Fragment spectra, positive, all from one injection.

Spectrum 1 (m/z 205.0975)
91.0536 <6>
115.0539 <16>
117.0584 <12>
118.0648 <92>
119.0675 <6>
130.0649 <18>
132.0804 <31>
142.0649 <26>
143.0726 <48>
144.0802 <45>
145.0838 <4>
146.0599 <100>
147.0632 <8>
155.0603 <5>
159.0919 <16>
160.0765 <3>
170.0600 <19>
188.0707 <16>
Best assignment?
[M+H]+ of Tryptophan (C11H12N2O2); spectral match. NC(Cc1c[nH]c2ccccc12)C(=O)O. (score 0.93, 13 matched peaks). It comes off at 0.9 min.
Peak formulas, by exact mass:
- 91.0536 = C7H7+
- 115.0539 = C9H7+ loss of C2H6N2O2
- 118.0648 = C8H8N+ (*c1c[nH]c2ccccc12)
- 130.0649 = C9H8N+ indolylmethyl (quinolinium)
- 132.0804 = C9H10N+ (*Cc1c[nH]c2ccccc12)
- 142.0649 = C10H8N+ loss of CH5NO2
- 143.0726 = C10H9N+•
- 144.0802 = C10H10N+ loss of CH3NO2
- 146.0599 = C9H8NO+ loss of C2H5NO
- 159.0919 = C10H11N2+ tryptophan immonium
- 170.0600 = C11H8NO+ loss of H2O + NH3
- 188.0707 = C11H10NO2+ loss of NH3

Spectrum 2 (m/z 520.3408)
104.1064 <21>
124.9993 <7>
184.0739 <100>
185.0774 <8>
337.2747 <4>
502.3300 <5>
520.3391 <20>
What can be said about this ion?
LPC 18:2, C26H50NO7P, [M+H]+; lysophosphatidylcholine by its class-specific fragments. It comes off at 6.8 min.
Peak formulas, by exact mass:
- 104.1064 = C5H14NO+
- 124.9993 = C2H6O4P+
- 502.3300 = C26H49NO6P+ loss of H2O
- 520.3391 = precursor

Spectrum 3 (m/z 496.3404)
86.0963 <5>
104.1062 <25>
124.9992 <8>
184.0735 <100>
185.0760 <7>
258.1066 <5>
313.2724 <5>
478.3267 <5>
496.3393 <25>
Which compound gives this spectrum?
lysophosphatidylcholine; LPC 16:0; C24H50NO7P; [M+H]+. It comes off at 7.0 min.
Peak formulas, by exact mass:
- 86.0963 = C5H12N+
- 104.1062 = C5H14NO+
- 124.9992 = C2H6O4P+
- 184.0735 = C5H15NO4P+
- 313.2724 = C19H37O3+
- 478.3267 = C24H49NO6P+ loss of H2O
- 496.3393 = precursor

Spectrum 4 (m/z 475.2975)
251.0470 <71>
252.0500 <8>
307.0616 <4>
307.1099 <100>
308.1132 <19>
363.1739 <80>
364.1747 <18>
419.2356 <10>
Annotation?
C28H44O4P+; most likely C28H43O4P as [M+H]+. No structure assigned. Class: Organic phosphoric acids and derivatives. It comes off at 8.3 min.
Structure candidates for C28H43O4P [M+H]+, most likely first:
- bis(2,4-ditert-butylphenyl) hydrogen phosphate, CC(C)(C)c1ccc(OP(=O)(O)Oc2ccc(C(C)(C)C)cc2C(C)(C)C)c(C(C)(C)C)c1 0.30
- bis(2,6-ditert-butylphenyl) hydrogen phosphate, CC(C)(C)c1cccc(C(C)(C)C)c1OP(=O)(O)Oc1c(C(C)(C)C)cccc1C(C)(C)C 0.07
- CC(C)(C)CC(C)(C)c1ccc(OP(=O)(O)Oc2ccc(C(C)(C)CC(C)(C)C)cc2)cc1 0.04
- bis(3,5-ditert-butylphenyl) hydrogen phosphate, CC(C)(C)c1cc(OP(=O)(O)Oc2cc(C(C)(C)C)cc(C(C)(C)C)c2)cc(C(C)(C)C)c1 0.03
- none of these 0.56
Peak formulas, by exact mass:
- 251.0470 = C12H12O4P+
- 307.1099 = C16H20O4P+

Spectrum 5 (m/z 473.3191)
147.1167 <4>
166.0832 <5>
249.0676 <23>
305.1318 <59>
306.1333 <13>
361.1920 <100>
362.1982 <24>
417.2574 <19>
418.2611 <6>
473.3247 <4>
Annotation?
C29H46O3P+; most likely C29H45O3P as [M+H]+. No structure assigned. It comes off at 9.8 min.
Structure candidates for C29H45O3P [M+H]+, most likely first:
- CC(C)(C)c1ccc(OP(C)(=O)Oc2ccc(C(C)(C)C)cc2C(C)(C)C)c(C(C)(C)C)c1 0.25
- bis(2,4-ditert-butylphenyl) methyl phosphite, COP(Oc1ccc(C(C)(C)C)cc1C(C)(C)C)Oc1ccc(C(C)(C)C)cc1C(C)(C)C 0.14
- Cc1cc(C(C)(C)C)c(OP(O)Oc2ccc(C(C)(C)C)cc2C(C)(C)C)c(C(C)(C)C)c1 0.11
- none of these 0.50
Peak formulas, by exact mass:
- 147.1167 = C11H15+
- 249.0676 = C13H14O3P+
- 361.1920 = C21H30O3P+

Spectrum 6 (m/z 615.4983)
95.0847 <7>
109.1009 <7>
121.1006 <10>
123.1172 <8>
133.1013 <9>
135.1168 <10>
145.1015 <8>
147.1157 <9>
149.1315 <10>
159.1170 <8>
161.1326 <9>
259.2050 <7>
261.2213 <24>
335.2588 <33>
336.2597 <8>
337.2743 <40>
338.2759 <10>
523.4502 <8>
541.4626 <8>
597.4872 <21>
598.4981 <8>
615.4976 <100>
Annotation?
Tentative composition C39H67O5+. It comes off at 9.9 min.
Peak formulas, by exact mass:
- 95.0847 = C7H11+
- 109.1009 = C8H13+
- 121.1006 = C9H13+
- 123.1172 = C9H15+
- 133.1013 = C10H13+
- 135.1168 = C10H15+
- 145.1015 = C11H13+
- 147.1157 = C11H15+
- 149.1315 = C11H17+
- 159.1170 = C12H15+
- 161.1326 = C12H17+
- 259.2050 = C18H27O+
- 261.2213 = C18H29O+
- 335.2588 = C21H35O3+
- 337.2743 = C21H37O3+
- 523.4502 = C36H59O2+ loss of C3H8O3
- 541.4626 = C36H61O3+ loss of C3H6O2
- 597.4872 = C39H65O4+ loss of H2O
- 615.4976 = precursor

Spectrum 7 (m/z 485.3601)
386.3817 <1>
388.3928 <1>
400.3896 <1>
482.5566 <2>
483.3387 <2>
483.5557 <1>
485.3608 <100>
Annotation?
Not annotated. It comes off at 9.9 min.

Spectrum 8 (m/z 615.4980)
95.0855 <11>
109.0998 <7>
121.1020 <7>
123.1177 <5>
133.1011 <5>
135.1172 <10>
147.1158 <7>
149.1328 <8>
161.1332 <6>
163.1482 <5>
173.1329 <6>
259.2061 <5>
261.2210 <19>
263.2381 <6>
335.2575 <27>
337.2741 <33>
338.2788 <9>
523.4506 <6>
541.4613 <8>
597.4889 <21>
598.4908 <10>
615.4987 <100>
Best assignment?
Tentative composition C39H67O5+. It comes off at 10.5 min.
Peak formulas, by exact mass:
- 95.0855 = C7H11+
- 133.1011 = C10H13+
- 135.1172 = C10H15+
- 147.1158 = C11H15+
- 149.1328 = C11H17+
- 163.1482 = C12H19+
- 173.1329 = C13H17+
- 259.2061 = C18H27O+
- 261.2210 = C18H29O+
- 335.2575 = C21H35O3+
- 337.2741 = C21H37O3+
- 523.4506 = C36H59O2+ loss of C3H8O3
- 541.4613 = C36H61O3+ loss of C3H6O2
- 597.4889 = C39H65O4+ loss of H2O
- 615.4987 = precursor

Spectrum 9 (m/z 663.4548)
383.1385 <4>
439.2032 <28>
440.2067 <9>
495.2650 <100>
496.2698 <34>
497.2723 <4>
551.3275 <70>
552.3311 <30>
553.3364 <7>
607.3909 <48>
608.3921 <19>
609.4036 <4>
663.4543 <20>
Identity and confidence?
Putatively Tris(2,4-di-tert-butylphenyl)phosphate (C42H63O4P, [M+H]+): CC(C)(C)c1ccc(OP(=O)(Oc2ccc(C(C)(C)C)cc2C(C)(C)C)Oc2ccc(C(C)(C)C)cc2C(C)(C)C)c(C(C)(C)C)c1. It comes off at 11.8 min.
Peak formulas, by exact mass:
- 383.1385 = C22H24O4P+
- 439.2032 = C26H32O4P+
- 495.2650 = C30H40O4P+
- 551.3275 = C34H48O4P+
- 607.3909 = C38H56O4P+ loss of C4H8
- 609.4036 = C38H58O4P+ loss of C4H6
- 663.4543 = precursor

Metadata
Source given for the study: food metagenome
Acquired on: maXis
Study design: Global FoodOmics survey of fruit and vegetable metabolomes from many different foods, extracted with ethanol and profiled by untargeted LC-MS/MS. Each food item is a separate sample, with blanks and a standard mix as controls.
This injection: method: dilution 1x; material: cilantro; extract: ethanol; treatment: raw
Title: GFOP - Food - Plate16 fruit/veg
Tags: Global FoodOmics, GFOP, food, fruit, vegetable, metabolome
Repository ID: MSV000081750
